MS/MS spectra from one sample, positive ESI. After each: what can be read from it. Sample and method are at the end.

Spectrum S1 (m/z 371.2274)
332.072 ... 34,
325.974 ... 36,
293.943 ... 36,
256.211 ... 38,
177.111 ... 157 [C8H17O4+],
174.007 ... 32,
166.146 ... 35,
157.920 ... 36,
154.945 ... 35,
133.085 ... 999 [C6H13O3+],
131.070 ... 34,
130.086 ... 82,
128.936 ... 34,
107.070 ... 74 [C4H11O3+],
89.059 ... 990 [C4H9O2+],
87.044 ... 37,
86.933 ... 33,
66.937 ... 34,
55.910 ... 32,
54.035 ... 34
Result: Octaethylene glycol, OCCOCCOCCOCCOCCOCCOCCOCCO or a close isomer (C16H34O9, [M+H]+). Likely class: Organooxygen compounds. (p = 0.92). Eluted at 14.5 min.
Candidates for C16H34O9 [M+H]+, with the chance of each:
- 0.46 Octaethylene glycol, OCCOCCOCCOCCOCCOCCOCCOCCO
- 0.54 something else

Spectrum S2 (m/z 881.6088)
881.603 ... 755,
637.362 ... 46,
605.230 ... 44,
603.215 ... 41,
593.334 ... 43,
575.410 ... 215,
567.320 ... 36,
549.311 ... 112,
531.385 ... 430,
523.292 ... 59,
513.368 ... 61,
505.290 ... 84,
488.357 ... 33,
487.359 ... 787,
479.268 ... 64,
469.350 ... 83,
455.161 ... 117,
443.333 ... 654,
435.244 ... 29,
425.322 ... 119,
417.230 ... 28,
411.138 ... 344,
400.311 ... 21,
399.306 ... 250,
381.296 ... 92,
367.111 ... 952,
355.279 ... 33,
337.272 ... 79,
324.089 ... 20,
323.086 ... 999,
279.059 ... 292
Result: Unassigned. Eluted at 13.7 min.

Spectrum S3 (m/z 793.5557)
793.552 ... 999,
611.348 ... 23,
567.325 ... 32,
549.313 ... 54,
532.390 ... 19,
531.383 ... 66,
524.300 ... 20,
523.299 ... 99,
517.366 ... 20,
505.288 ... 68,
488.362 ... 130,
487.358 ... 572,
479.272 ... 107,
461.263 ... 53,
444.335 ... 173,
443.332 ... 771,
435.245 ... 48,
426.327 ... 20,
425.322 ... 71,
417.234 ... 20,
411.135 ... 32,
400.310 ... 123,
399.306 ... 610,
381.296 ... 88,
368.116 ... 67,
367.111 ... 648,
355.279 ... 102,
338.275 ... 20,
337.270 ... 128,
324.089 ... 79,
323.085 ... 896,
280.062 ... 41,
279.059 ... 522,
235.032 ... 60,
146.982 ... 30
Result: Unknown. Eluted at 12.4 min.

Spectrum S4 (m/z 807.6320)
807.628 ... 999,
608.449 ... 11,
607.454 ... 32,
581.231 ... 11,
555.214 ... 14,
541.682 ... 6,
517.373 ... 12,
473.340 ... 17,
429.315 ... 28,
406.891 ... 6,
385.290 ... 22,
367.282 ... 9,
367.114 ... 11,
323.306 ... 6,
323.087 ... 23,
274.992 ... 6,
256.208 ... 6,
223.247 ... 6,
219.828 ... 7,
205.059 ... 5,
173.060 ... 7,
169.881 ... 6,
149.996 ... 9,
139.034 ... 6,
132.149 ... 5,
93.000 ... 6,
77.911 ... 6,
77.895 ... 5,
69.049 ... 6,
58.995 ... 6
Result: No annotation. Eluted at 12.8 min.

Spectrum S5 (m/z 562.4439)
562.442 ... 999 [C32H61NNaO5+ precursor],
349.251 ... 12,
348.249 ... 74 [C19H35NNaO3+],
335.236 ... 19,
334.234 ... 116 [C18H33NNaO3+],
321.222 ... 8,
320.218 ... 54 [C17H31NNaO3+]
Result: Ion C32H61NNaO5+, likely [M+Na]+ of C32H61NO5; structure open. Likely class: Carboxylic acids and derivatives. (p = 0.98). Eluted at 12.8 min.
Candidates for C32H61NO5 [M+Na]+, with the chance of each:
- 0.14 2-(8-tetradecanoyloxyhexadecanoylamino)acetic acid, CCCCCCCCCCCCCC(=O)OC(CCCCCCCC)CCCCCCC(=O)NCC(=O)O
- 0.07 CC(C)CCCCCCCCCCC(=O)OC(CCCCCCCCCCC(C)C)CC(=O)NCC(=O)O
- 0.06 CCCCCCCCCCCCCC(=O)OC(CCCCCCCCCCCCC)CC(=O)NCC(=O)O (in silico)
- 0.73 something else

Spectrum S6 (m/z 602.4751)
602.473 ... 999 [C35H65NNaO5+ precursor],
363.269 ... 24,
362.265 ... 320 [C20H37NNaO3+],
348.248 ... 8
Result: Ion C35H65NNaO5+, likely [M+Na]+ of C35H65NO5; structure open. (p = 0.99). Eluted at 13.5 min.
Candidates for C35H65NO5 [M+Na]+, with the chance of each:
- 0.13 COC(=O)CNC(=O)CC(CCCCCCCCCCCC(C)C)OC(=O)CCC=CCCCCCCCC(C)C
- 0.12 2-[9-[(Z)-pentadec-9-enoyl]oxyoctadecanoylamino]acetic acid, CCCCCC=CCCCCCCCC(=O)OC(CCCCCCCCC)CCCCCCCC(=O)NCC(=O)O
- 0.07 CC(C)CCCCCCCC=CCCC(=O)OC(CCCCCCCCCCCCC(C)C)CC(=O)NCC(=O)O (in silico)
- 0.68 something else

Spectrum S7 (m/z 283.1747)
283.172 ... 267 [C12H27O7+ precursor],
271.755 ... 28,
255.139 ... 27,
247.093 ... 26,
214.767 ... 23,
205.120 ... 30,
195.120 ... 45,
187.075 ... 29,
177.112 ... 116,
159.080 ... 32,
155.987 ... 23,
152.026 ... 24,
133.085 ... 743 [C6H13O3+],
130.086 ... 111,
121.883 ... 23,
107.876 ... 24,
107.069 ... 110 [C4H11O3+],
95.913 ... 24,
89.059 ... 999 [C4H9O2+],
71.098 ... 24,
65.029 ... 22,
50.058 ... 22
Result: Composition C12H27O7+; not identified further. Possibly formed in the source. (p = 0.92). Eluted at 14.3 min.

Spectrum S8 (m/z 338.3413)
338.340 ... 999 [C22H44NO+ precursor],
322.317 ... 93,
321.314 ... 357 [C22H41O+ loss of NH3],
304.307 ... 93,
303.303 ... 420 [C22H39+ loss of H2O + NH3],
198.184 ... 59 [C12H24NO+],
191.179 ... 62,
184.169 ... 69 [C11H22NO+],
177.163 ... 89 [C13H21+],
170.153 ... 87 [C10H20NO+],
163.147 ... 132 [C12H19+],
156.138 ... 97 [C9H18NO+],
153.127 ... 80 [C10H17O+],
149.132 ... 205 [C11H17+],
142.122 ... 126 [C8H16NO+],
139.111 ... 92 [C9H15O+],
137.132 ... 68 [C10H17+],
135.116 ... 219 [C10H15+],
128.106 ... 173 [C7H14NO+],
125.132 ... 88 [C9H17+],
125.095 ... 95 [C8H13O+],
123.116 ... 118 [C9H15+],
121.101 ... 142 [C9H13+],
114.091 ... 223 [C6H12NO+],
111.116 ... 243 [C8H15+],
111.080 ... 106 [C7H11O+],
109.101 ... 170 [C8H13+],
100.075 ... 123 [C5H10NO+],
97.101 ... 361 [C7H13+],
97.064 ... 70 [C6H9O+],
95.085 ... 195 [C7H11+],
85.101 ... 88 [C6H13+],
83.085 ... 271 [C6H11+],
81.069 ... 128 [C6H9+],
71.085 ... 103 [C5H11+],
69.069 ... 131 [C5H9+]
Result: C22H43NO, seen as [M+H]+: FA 22:1 amide. The chain is known only by its carbons and double bonds. Class: fatty acid amide. Eluted at 11.5 min.

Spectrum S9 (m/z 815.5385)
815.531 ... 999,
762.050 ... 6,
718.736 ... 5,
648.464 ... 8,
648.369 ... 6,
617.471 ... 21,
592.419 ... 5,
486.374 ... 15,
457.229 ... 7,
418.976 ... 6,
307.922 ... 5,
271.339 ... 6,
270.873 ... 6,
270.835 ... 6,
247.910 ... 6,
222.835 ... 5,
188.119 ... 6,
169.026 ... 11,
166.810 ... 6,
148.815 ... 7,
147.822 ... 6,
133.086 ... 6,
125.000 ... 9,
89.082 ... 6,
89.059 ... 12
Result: No annotation. Eluted at 13.7 min.

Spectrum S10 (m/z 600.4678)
257.247 ... 24,
177.111 ... 181 [C8H17O4+],
169.194 ... 20,
133.085 ... 779 [C6H13O3+],
131.069 ... 25,
130.086 ... 81,
117.091 ... 67 [C6H13O2+],
113.132 ... 34,
111.116 ... 30,
107.070 ... 77 [C4H11O3+],
99.116 ... 35,
97.101 ... 29,
89.059 ... 999 [C4H9O2+],
87.044 ... 59 [C4H7O2+],
85.101 ... 176 [C6H13+],
83.085 ... 21,
73.064 ... 54 [C4H9O+],
71.085 ... 172 [C5H11+],
57.069 ... 85 [C4H9+]
Result: Composition C30H66NO10+; not identified further. (p = 1.00). Eluted at 11.0 min.

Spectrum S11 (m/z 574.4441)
574.441 ... 999 [C33H61NNaO5+ precursor],
392.224 ... 35,
391.221 ... 79,
348.249 ... 10,
346.234 ... 7,
335.237 ... 42,
334.234 ... 279 [C18H33NNaO3+],
311.254 ... 13 [C17H36NaO3+]
Result: Ion C33H61NNaO5+, likely [M+Na]+ of C33H61NO5; structure open. Likely class: Carboxylic acids and derivatives. (p = 0.96). Eluted at 12.6 min.
Candidates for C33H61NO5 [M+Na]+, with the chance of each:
- 0.24 CC(C)CCCCCCCC=CCCC(=O)OC(CCCCCCCCCCC(C)C)CC(=O)NCC(=O)O
- 0.13 2-[8-[(Z)-pentadec-9-enoyl]oxyhexadecanoylamino]acetic acid, CCCCCC=CCCCCCCCC(=O)OC(CCCCCCCC)CCCCCCC(=O)NCC(=O)O
- 0.63 something else

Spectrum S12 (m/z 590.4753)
590.474 ... 999 [C34H65NNaO5+ precursor],
422.238 ... 8,
421.231 ... 24,
362.266 ... 7,
349.253 ... 47,
348.250 ... 268 [C19H35NNaO3+],
342.269 ... 9,
341.265 ... 20 [C18H38NaO4+],
334.235 ... 7
Result: Ion C34H65NNaO5+, likely [M+Na]+ of C34H65NO5; structure open. Likely class: Carboxylic acids and derivatives. (p = 0.98). Eluted at 13.9 min.
Candidates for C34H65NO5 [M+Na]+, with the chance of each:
- 0.30 CC(C)CCCCCCCCCCCC(=O)OC(CCCCCCCCCCCC(C)C)CC(=O)NCC(=O)O
- 0.19 NAGly 15:0/17:0, CCCCCCCCCCCCCCC(=O)OC(CCCCCCCC)CCCCCCCC(=O)NCC(=O)O
- 0.06 CCCCCCCCCCCCCCC(CC(=O)NCC(=O)O)OC(=O)CCCCCCCCCCCC(C)C
- 0.45 something else

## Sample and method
Source given for the study: environmental samples
Instrument: LTQ Orbitrap Elite
Study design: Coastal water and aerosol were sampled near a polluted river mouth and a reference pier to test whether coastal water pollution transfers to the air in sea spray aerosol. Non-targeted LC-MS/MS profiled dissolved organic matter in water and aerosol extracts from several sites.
Material: seawater or river water
Latitude and longitude as deposited: 32.87 N, 117.26 W
Extract: PPL solid-phase extraction
Setting: pier ocean water
Method: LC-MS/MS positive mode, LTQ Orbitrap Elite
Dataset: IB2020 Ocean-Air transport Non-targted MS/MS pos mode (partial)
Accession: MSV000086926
